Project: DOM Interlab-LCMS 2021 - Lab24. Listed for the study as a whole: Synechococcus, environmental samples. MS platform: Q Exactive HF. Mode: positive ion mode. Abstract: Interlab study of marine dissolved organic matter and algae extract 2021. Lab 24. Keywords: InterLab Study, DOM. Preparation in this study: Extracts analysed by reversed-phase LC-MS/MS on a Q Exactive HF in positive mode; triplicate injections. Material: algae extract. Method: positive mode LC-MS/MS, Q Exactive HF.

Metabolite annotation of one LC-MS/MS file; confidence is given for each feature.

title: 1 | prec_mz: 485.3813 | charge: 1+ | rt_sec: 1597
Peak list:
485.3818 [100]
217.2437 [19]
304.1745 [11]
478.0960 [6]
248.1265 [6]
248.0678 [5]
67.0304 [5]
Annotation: No confident match or formula.

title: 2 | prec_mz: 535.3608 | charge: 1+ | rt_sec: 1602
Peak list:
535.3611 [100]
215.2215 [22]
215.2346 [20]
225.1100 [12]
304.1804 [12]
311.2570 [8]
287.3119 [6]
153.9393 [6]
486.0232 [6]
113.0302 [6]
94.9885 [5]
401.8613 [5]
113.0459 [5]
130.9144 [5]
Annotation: Unassigned.

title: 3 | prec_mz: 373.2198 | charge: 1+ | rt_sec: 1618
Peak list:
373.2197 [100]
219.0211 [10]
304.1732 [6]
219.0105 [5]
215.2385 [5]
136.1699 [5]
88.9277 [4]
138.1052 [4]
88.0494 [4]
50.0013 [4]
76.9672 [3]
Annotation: Unknown.

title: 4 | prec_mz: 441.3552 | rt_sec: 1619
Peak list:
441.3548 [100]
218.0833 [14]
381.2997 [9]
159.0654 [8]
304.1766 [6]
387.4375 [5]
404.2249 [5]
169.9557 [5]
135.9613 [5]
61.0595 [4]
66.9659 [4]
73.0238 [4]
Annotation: Not annotated.

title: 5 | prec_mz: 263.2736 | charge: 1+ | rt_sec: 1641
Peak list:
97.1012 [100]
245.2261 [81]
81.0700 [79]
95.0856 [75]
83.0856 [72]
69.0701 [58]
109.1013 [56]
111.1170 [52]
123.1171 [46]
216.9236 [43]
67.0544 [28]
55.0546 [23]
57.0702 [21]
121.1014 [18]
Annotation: The ion is C19H35+. Confidence 1.00.
Peaks:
123.1171 = C9H15+
111.1170 = C8H15+
109.1013 = C8H13+
97.1012 = C7H13+
95.0856 = C7H11+
83.0856 = C6H11+
81.0700 = C6H9+
69.0701 = C5H9+
67.0544 = C5H7+
57.0702 = C4H9+
55.0546 = C4H7+

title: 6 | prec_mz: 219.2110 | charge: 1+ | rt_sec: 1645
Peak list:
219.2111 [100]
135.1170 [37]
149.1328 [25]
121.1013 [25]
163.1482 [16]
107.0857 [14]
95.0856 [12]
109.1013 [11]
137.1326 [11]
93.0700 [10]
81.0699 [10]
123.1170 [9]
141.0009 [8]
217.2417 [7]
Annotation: The ion is C16H27+. Confidence 1.00.
Peaks:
219.2111 = C16H27+ precursor
163.1482 = C12H19+ loss of C4H8
149.1328 = C11H17+ loss of C5H10
137.1326 = C10H17+ loss of C6H10
135.1170 = C10H15+ loss of C6H12
123.1170 = C9H15+ loss of C7H12
109.1013 = C8H13+
107.0857 = C8H11+
95.0856 = C7H11+
93.0700 = C7H9+
81.0699 = C6H9+

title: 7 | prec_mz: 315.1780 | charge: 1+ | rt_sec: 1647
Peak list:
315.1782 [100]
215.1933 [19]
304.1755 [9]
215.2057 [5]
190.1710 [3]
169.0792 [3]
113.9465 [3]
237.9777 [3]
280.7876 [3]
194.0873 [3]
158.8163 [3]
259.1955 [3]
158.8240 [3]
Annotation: No confident match or formula.

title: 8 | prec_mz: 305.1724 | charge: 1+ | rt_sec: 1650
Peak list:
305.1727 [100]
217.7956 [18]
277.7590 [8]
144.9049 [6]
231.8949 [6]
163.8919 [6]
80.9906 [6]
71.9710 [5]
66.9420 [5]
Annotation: No confident match or formula.

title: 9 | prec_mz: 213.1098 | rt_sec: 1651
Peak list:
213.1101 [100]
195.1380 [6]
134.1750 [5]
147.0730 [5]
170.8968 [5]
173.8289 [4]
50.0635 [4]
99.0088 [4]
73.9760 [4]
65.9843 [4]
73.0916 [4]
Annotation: No annotation.

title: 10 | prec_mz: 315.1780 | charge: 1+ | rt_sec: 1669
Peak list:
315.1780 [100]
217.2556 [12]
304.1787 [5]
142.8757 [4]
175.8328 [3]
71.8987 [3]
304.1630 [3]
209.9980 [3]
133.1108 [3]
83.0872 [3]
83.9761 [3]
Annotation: Unassigned.

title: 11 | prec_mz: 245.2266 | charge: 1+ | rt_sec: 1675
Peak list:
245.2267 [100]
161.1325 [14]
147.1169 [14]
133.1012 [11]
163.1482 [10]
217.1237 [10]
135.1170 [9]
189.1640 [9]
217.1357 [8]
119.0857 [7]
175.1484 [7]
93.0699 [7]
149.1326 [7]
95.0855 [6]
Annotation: The ion is C18H29+. Confidence 1.00.
Chance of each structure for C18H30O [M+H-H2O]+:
octadeca-7,9,12,15-tetraen-6-ol, CCC=CCC=CCC=CC=CC(O)CCCCC: 0.38
octadeca-3,6,10,12-tetraen-9-ol, CCC=CCC=CCC(O)C=CC=CCCCCC: 0.06
octadeca-4,6,9,12-tetraen-3-ol, CCCCCC=CCC=CCC=CC=CC(O)CC: 0.04
other: 0.52
Peaks:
245.2267 = C18H29+ precursor
189.1640 = C14H21+ loss of C4H8
175.1484 = C13H19+ loss of C5H10
163.1482 = C12H19+ loss of C6H10
161.1325 = C12H17+ loss of C6H12
149.1326 = C11H17+ loss of C7H12
147.1169 = C11H15+ loss of C7H14
135.1170 = C10H15+
133.1012 = C10H13+
119.0857 = C9H11+
95.0855 = C7H11+
93.0699 = C7H9+

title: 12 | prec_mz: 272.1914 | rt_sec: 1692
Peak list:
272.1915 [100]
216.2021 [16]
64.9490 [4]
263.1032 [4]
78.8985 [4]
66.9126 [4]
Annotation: No confident match or formula.
